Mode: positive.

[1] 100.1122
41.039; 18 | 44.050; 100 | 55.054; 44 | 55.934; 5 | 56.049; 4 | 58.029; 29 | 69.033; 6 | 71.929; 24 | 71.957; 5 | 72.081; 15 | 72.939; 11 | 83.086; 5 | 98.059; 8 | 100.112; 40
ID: Ion C6H14N+, likely [M+H]+ of C6H13N; structure open.
Candidates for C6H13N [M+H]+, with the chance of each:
- CC1CCCCN1, p=13%
- Cyclohexylamine, NC1CCCCC1, p=6%
- 2,5-dimethylpyrrolidine, CC1CCC(C)N1, p=3%
- none of these, p=78%

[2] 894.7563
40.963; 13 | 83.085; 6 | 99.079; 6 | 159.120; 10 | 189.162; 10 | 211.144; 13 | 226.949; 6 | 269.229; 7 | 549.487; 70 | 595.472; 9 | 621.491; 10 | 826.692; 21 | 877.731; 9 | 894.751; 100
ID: Composition C57H100NO6+; not identified further. Class: Glycerolipids.

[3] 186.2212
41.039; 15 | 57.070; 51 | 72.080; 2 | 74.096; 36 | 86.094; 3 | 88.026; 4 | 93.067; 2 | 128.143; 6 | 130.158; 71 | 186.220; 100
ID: Neutral formula C12H27N ([M+H]+); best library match Tributylamine, SMILES C(C)CCN(CCCC)CCCC. Stereochemistry is not determined.

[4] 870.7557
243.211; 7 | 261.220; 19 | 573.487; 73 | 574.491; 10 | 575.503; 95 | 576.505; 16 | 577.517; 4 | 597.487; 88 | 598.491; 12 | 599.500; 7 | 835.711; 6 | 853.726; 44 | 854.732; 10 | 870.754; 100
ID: Level 3: TG 52:5 | C55H96O6 | [M+NH4]+.

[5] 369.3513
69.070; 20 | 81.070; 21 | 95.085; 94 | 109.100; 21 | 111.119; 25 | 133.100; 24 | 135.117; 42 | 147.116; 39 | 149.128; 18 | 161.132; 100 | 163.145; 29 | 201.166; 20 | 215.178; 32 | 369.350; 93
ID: Fragment formulas: 161.132 C12H17+, 135.117 C10H15+, 95.085 C7H11+. Composition C27H45+; not identified further. Class: Steroids and steroid derivatives.

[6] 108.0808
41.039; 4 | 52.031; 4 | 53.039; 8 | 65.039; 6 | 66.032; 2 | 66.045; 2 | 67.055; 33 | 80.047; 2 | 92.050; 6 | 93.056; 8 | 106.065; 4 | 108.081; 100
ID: C7H9N, [M+H]+: 2,6-Dimethylpyridine or an isomer (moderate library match). Cc1cccc(C)n1. (Organoheterocyclic compounds > Pyridines and derivatives).

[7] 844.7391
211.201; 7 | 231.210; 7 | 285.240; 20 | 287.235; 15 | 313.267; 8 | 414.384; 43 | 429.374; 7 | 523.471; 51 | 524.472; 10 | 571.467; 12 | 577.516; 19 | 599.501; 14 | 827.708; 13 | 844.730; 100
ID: [M+NH4]+ of TG 50:4, C53H94O6 (rule-based lipid annotation).

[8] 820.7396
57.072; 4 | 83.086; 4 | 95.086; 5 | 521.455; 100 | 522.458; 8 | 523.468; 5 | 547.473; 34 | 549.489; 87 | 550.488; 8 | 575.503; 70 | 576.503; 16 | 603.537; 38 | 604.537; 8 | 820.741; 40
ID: Main product ions: 575.503 C37H67O4+, 549.489 C35H65O4+, 521.455 C33H61O4+. Lipid: TG 48:2 (C51H94O6, [M+NH4]+). Sum composition; the individual chains are not resolved.

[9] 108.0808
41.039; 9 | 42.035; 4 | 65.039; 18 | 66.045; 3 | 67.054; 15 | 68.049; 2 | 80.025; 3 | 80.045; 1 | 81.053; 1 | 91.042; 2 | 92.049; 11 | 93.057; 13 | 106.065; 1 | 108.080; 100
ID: Fragment formulas: 92.049 C6H6N+, 67.054 C5H7+, 65.039 C5H5+, 41.039 C3H5+. Neutral formula C7H9N ([M+H]+); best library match 2,6-Dimethylpyridine, SMILES Cc1cccc(C)n1. Stereochemistry is not determined. Belongs to Organoheterocyclic compounds / Pyridines and derivatives.

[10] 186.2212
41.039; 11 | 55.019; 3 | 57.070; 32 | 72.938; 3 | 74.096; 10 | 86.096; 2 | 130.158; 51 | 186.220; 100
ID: Fragments: 130.158 C8H20N+, 57.070 C4H9+. C12H27N, seen as [M+H]+. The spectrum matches Tributylamine, CCCCN(CCCC)CCCC (MSI level 2).

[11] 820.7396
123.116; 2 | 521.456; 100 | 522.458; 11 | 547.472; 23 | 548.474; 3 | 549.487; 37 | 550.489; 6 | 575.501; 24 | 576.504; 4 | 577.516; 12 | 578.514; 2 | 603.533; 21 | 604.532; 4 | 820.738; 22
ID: triacylglycerol; TG 48:2; C51H94O6; [M+NH4]+. Only the total of carbons and double bonds is known.

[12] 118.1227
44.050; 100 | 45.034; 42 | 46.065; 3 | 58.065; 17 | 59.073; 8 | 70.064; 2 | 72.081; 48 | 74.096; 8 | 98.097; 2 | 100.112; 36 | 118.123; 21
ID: Fragment formulas: 100.112 C6H14N+, 72.081 C4H10N+, 45.034 C2H5O+, 44.050 C2H6N+. C6H15NO, seen as [M+H]+. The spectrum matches N,N-Diethylethanolamine, CCN(CC)CCO (MSI level 2). Belongs to Organonitrogen compounds.

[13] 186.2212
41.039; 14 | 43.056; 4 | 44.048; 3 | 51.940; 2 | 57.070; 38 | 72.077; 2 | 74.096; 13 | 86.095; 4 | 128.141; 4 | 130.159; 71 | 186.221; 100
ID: Composition C12H28N+; not identified further. Class: Organonitrogen compounds.

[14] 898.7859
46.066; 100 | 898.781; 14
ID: Composition C57H104NO6+; not identified further. Class: Glycerolipids.

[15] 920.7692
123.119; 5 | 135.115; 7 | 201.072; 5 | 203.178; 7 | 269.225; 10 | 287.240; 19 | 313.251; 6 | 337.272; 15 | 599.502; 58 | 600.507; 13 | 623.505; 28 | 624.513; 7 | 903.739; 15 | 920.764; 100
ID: Fragment formulas: 623.505 C41H67O4+, 599.502 C39H67O4+. triacylglycerol; TG 56:8; C59H98O6; [M+NH4]+. Only the total of carbons and double bonds is known.

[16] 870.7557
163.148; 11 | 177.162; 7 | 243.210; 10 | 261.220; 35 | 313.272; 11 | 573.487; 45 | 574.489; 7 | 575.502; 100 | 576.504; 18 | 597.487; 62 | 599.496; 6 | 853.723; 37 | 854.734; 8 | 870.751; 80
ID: Fragments: 853.723 C55H97O6+, 597.487 C39H65O4+, 575.502 C37H67O4+, 573.487 C37H65O4+. Lipid: TG 52:5 (C55H96O6, [M+NH4]+).

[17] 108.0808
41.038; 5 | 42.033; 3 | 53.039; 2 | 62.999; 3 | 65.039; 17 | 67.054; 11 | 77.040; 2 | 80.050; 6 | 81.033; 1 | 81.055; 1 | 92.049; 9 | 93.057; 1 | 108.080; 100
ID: Formula C7H9N, ion [M+H]+. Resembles 2,6-Dimethylpyridine (c1(C)cccc(C)n1) but not peak for peak; possibly an isomer. (Organoheterocyclic compounds / Pyridines and derivatives).

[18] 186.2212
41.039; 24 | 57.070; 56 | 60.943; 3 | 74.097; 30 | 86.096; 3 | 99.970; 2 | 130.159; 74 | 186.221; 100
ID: Peaks explained: 130.159 C8H20N+, 74.097 C4H12N+, 57.070 C4H9+. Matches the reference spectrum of Tributylamine. Formula C12H27N, ion [M+H]+, structure CCCCN(CCCC)CCCC. Regioisomers cannot be ruled out by MS2.

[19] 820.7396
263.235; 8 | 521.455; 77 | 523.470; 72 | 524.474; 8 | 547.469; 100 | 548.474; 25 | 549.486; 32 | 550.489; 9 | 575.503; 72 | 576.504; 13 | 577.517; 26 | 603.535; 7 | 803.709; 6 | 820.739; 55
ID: Fragments: 547.469 C35H63O4+, 521.455 C33H61O4+. Lipid: TG 48:2 (C51H94O6, [M+NH4]+). Only the total of carbons and double bonds is known.

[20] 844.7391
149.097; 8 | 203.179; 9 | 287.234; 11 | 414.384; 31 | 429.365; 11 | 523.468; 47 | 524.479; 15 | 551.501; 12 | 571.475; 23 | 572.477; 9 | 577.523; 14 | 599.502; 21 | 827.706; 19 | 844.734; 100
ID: Fragment formulas: 599.502 C39H67O4+, 551.501 C35H67O4+, 523.468 C33H63O4+. Level 3: TG 50:4 | C53H94O6 | [M+NH4]+. Only the total of carbons and double bonds is known.

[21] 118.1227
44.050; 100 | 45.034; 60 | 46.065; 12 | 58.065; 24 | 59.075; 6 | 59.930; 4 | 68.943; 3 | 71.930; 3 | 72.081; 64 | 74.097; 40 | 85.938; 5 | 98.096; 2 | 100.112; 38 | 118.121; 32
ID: Neutral formula C6H15NO ([M+H]+); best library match N,N-Diethylethanolamine, SMILES CCN(CC)CCO. Stereochemistry is not determined. Belongs to Organonitrogen compounds.

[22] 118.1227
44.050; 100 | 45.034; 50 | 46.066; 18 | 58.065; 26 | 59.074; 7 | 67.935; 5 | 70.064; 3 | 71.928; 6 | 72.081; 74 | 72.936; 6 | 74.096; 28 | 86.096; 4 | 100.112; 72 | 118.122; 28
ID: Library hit: N,N-Diethylethanolamine; C6H15NO; [M+H]+; N(CC)(CC)CCO. No standard was run, so an isomer is possible. (Organic nitrogen compounds / Organonitrogen compounds).

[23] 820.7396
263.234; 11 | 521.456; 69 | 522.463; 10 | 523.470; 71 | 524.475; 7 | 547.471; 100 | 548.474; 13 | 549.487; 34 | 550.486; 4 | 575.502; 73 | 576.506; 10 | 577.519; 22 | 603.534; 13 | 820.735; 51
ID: Fragment formulas: 575.502 C37H67O4+, 547.471 C35H63O4+, 523.470 C33H63O4+. Lipid: TG 48:2 (C51H94O6, [M+NH4]+). Sum composition; the individual chains are not resolved.

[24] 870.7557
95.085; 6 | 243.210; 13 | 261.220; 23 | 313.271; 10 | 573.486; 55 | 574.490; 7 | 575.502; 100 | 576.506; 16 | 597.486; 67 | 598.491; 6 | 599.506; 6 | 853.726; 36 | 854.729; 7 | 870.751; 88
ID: Fragments: 597.486 C39H65O4+, 575.502 C37H67O4+. triacylglycerol; TG 52:5; C55H96O6; [M+NH4]+. Sum composition; the individual chains are not resolved.

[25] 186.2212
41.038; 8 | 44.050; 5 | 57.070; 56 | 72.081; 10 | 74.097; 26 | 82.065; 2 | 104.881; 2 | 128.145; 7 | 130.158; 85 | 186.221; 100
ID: C12H27N, seen as [M+H]+. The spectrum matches Tributylamine, C(C)CCN(CCCC)CCCC (MSI level 2). No standard was run, so an isomer is possible.

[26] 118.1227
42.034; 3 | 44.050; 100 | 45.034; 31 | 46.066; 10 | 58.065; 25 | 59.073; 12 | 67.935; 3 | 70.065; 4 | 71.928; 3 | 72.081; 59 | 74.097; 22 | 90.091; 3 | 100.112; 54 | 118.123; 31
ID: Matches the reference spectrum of N,N-Diethylethanolamine. Formula C6H15NO, ion [M+H]+, structure CCN(CC)CCO. Regioisomers cannot be ruled out by MS2. Class: Organic nitrogen compounds > Organonitrogen compounds.

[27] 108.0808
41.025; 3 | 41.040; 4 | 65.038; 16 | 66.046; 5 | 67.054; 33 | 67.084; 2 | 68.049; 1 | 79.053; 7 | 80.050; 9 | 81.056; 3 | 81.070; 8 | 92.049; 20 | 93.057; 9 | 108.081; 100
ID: Putatively 2,6-Dimethylpyridine (C7H9N, [M+H]+): Cc1cccc(C)n1 Could also be 3,5-Dimethylpyridine (Cc1cncc(C)c1). Belongs to Pyridines and derivatives.

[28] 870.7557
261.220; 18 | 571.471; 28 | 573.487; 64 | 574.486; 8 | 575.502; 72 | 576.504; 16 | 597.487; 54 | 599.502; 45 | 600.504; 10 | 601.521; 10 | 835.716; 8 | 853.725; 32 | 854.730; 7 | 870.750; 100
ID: Main product ions: 853.725 C55H97O6+, 599.502 C39H67O4+, 597.487 C39H65O4+, 575.502 C37H67O4+, 573.487 C37H65O4+, 571.471 C37H63O4+. Lipid: TG 52:5 (C55H96O6, [M+NH4]+). Only the total of carbons and double bonds is known.

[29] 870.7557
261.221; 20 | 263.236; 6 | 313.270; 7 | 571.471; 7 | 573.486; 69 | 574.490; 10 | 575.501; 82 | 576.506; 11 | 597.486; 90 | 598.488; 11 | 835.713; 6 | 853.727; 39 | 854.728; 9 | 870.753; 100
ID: Fragment formulas: 853.727 C55H97O6+, 597.486 C39H65O4+, 575.501 C37H67O4+, 573.486 C37H65O4+. Lipid: TG 52:5 (C55H96O6, [M+NH4]+).

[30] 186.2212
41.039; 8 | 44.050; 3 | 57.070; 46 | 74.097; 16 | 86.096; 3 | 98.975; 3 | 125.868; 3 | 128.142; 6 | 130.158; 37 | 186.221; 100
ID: Composition C12H28N+; not identified further. Class: Organonitrogen compounds.

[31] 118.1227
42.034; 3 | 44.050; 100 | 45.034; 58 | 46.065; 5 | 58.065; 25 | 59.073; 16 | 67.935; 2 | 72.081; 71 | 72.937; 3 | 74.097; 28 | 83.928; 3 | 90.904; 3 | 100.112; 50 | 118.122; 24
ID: Fragment formulas: 100.112 C6H14N+, 74.097 C4H12N+, 72.081 C4H10N+, 58.065 C3H8N+, 46.065 C2H8N+, 44.050 C2H6N+. N,N-Diethylethanolamine, C6H15NO, [M+H]+, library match (level 2). SMILES C(C)N(CC)CCO Regioisomers cannot be ruled out by MS2. (Organic nitrogen compounds / Organonitrogen compounds).

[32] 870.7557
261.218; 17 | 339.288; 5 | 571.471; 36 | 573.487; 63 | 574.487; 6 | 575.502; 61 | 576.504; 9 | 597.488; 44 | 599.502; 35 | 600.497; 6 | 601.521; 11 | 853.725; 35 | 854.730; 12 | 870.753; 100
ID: Assigned ions: 853.725 C55H97O6+, 599.502 C39H67O4+, 597.488 C39H65O4+, 575.502 C37H67O4+, 573.487 C37H65O4+, 571.471 C37H63O4+. triacylglycerol; TG 52:5; C55H96O6; [M+NH4]+. Sum composition; the individual chains are not resolved.

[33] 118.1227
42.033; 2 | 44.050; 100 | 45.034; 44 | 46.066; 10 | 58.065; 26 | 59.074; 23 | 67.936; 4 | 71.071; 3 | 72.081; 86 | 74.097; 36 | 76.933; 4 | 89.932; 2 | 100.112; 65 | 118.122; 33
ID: Putatively N,N-Diethylethanolamine (C6H15NO, [M+H]+): CCN(CC)CCO No standard was run, so an isomer is possible. (Organonitrogen compounds).

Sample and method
Organism or sample type: Homo sapiens
MS platform: 6545 Q-TOF LC/MS
Data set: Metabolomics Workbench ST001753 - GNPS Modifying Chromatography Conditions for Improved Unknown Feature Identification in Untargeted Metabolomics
Tags: GNPS
